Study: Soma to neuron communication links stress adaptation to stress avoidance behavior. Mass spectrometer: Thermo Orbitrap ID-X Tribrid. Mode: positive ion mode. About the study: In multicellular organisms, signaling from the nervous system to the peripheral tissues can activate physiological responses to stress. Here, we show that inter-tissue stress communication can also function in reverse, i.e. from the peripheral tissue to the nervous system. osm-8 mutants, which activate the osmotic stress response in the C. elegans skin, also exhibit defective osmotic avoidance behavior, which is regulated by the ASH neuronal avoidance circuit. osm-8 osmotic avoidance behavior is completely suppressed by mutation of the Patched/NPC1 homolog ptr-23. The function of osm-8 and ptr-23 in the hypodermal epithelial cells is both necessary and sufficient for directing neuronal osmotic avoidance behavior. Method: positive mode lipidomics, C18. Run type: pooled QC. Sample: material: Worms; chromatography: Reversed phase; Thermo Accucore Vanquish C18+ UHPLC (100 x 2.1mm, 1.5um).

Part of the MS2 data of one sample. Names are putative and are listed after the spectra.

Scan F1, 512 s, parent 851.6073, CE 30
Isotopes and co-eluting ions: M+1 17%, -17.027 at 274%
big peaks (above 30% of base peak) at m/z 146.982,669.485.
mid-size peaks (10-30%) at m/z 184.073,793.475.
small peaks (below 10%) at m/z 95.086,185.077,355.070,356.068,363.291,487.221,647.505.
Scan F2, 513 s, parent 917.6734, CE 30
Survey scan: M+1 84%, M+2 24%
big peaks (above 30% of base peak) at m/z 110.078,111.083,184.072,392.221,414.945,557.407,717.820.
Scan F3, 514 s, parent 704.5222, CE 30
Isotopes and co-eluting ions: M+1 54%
big peaks (above 30% of base peak) at m/z 184.073 [C5H15NO4P+].
small peaks (below 10%) at m/z 86.096.
Scan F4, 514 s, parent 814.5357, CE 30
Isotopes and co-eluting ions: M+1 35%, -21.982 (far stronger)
big peaks (above 30% of base peak) at m/z 146.982 [C2H5NaO4P+],184.073,631.469.
mid-size peaks (10-30%) at m/z 86.096 [C5H12N+],609.492,755.462 [C42H69NaO8P+ (loss of C3H9N)],814.539 [C45H78NNaO8P+ precursor].
small peaks (below 10%) at m/z 325.274,487.225,625.518,631.335,631.604,632.478,756.472.
Scan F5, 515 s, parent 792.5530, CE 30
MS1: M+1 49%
big peaks (above 30% of base peak) at m/z 184.073 [C5H15NO4P+].
small peaks (below 10%) at m/z 86.096.
Scan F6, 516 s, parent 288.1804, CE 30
big peaks (above 30% of base peak) at m/z 88.076 [C4H10NO+],106.086 [C4H12NO2+].
mid-size peaks (10-30%) at m/z 99.043 [C5H7O2+],113.060 [C6H9O2+],281.911.
Scan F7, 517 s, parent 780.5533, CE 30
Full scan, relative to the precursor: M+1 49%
big peaks (above 30% of base peak) at m/z 184.073 [C5H15NO4P+].
small peaks (below 10%) at m/z 86.096.
Scan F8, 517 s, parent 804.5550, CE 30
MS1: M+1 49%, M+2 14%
big peaks (above 30% of base peak) at m/z 184.073 [C5H15NO4P+].
small peaks (below 10%) at m/z 86.096 [C5H12N+],146.981,621.474.
Scan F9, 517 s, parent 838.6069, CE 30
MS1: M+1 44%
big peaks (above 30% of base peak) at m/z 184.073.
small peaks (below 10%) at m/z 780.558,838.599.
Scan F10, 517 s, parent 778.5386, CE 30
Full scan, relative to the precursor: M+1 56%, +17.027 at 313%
big peaks (above 30% of base peak) at m/z 184.073 [C5H15NO4P+].
mid-size peaks (10-30%) at m/z 325.274,609.491 [C43H63NO+•].
small peaks (below 10%) at m/z 86.096 [C5H12N+],146.982,170.058 [C4H13NO4P+].
Scan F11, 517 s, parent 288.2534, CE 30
big peaks (above 30% of base peak) at m/z 88.076 [C4H10NO+],106.086 [C4H12NO2+].
mid-size peaks (10-30%) at m/z 127.106,227.199 [C14H27O2+ (loss of C2H7NO)].
Scan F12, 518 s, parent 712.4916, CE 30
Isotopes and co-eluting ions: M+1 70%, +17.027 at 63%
big peaks (above 30% of base peak) at m/z 571.472 [C37H63O4+].
mid-size peaks (10-30%) at m/z 114.887,121.101 [C9H13+],132.969 [C3H2O4P+],304.793,311.258 [C19H35O3+].
small peaks (below 10%) at m/z 78.017.
Scan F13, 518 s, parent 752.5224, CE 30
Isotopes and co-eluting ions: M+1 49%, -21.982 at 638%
big peaks (above 30% of base peak) at m/z 146.981 [C2H5NaO4P+],184.074,547.477,569.452,693.454.
mid-size peaks (10-30%) at m/z 86.096 [C5H12N+],99.046,299.257 [C18H35O3+],583.470,752.524 [C40H76NNaO8P+ precursor].
Scan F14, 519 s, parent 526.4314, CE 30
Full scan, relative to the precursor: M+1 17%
big peaks (above 30% of base peak) at m/z 89.060,133.086.
mid-size peaks (10-30%) at m/z 327.201 [C14H31O8+],381.247,392.284,424.290.
Scan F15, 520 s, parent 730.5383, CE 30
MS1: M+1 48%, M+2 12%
big peaks (above 30% of base peak) at m/z 184.073 [C5H15NO4P+].
small peaks (below 10%) at m/z 86.096.
Scan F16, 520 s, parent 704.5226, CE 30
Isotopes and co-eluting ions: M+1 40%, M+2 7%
big peaks (above 30% of base peak) at m/z 184.073 [C5H15NO4P+].
small peaks (below 10%) at m/z 86.096.
Scan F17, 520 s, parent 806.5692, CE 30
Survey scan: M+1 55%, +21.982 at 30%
big peaks (above 30% of base peak) at m/z 184.073 [C5H15NO4P+].
small peaks (below 10%) at m/z 86.096,185.076.
Scan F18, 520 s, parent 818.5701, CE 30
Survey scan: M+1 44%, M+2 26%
big peaks (above 30% of base peak) at m/z 184.073 [C5H15NO4P+].
small peaks (below 10%) at m/z 86.096,115.988,162.956,625.020,759.443.
Scan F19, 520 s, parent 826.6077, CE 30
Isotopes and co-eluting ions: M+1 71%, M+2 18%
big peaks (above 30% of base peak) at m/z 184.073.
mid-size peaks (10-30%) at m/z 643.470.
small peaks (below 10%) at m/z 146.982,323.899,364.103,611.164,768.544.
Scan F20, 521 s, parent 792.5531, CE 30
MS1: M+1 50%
big peaks (above 30% of base peak) at m/z 184.073 [C5H15NO4P+].
small peaks (below 10%) at m/z 86.096.

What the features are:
F1 (851.6073): Not annotated.
F2 (917.6734): No annotation.
F3 (704.5222): [M+H]+ of PC 30:1, C38H74NO8P.
F4 (814.5357): Likely formula C45H78NO8P ([M+Na]+, ion C45H78NNaO8P+). Class: Glycerophospholipids.
F5 (792.5530): Best ion formula, uncertain: C45H79NO8P+.
F6 (288.1804): The ion is C14H26NO5+.
F7 (780.5533): Likely formula C44H78NO8P ([M+H]+, ion C44H79NO8P+). Class: Glycerophospholipids.
F8 (804.5550): [M+H]+ of PC 38:7, C46H78NO8P.
F9 (838.6069): No confident match or formula.
F10 (778.5386): Best ion formula, uncertain: C44H77NO8P+.
F11 (288.2534): [M+H]+ of C16H33NO3: Lauryl diethanolamide, CCCCCCCCCCCC(=O)N(CCO)CCO, or an isomer much like it. Class: Fatty Acyls.
Chance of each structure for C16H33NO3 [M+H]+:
  Lauryl diethanolamide, CCCCCCCCCCCC(=O)N(CCO)CCO, p=0.16
  other, p=0.84
F12 (712.4916): phosphatidylethanolamine; PE 34:4; C39H70NO8P; [M+H]+.
F13 (752.5224): Likely formula C40H76NO8P ([M+Na]+, ion C40H76NNaO8P+). Class: Glycerophospholipids.
F14 (526.4314): Likely formula C27H56O8 ([M+NH4]+, ion C27H60NO8+). Class: Organooxygen compounds.
Chance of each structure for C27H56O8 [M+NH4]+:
  CCCCCCCCCCCCCOCCOCCOCCOCCOCCOCCOCCO, p=0.30
  CC(C)CCCCCCCCCCOCCOCCOCCOCCOCCOCCOCCO, p=0.07
  CCCCCCCCCCCC(C)OCCOCCOCCOCCOCCOCCOCCO (in silico), p=0.04
  other, p=0.59
F15 (730.5383): The ion is C40H77NO8P+. Class: Glycerophospholipids.
F16 (704.5226): Level 3: PC 30:1 | C38H74NO8P | [M+H]+.
F17 (806.5692): [M+H]+ of PC 38:6, C46H80NO8P.
F18 (818.5701): The ion is C47H81NO8P+. Class: Glycerophospholipids.
F19 (826.6077): Not annotated.
F20 (792.5531): Best ion formula, uncertain: C45H79NO8P+.
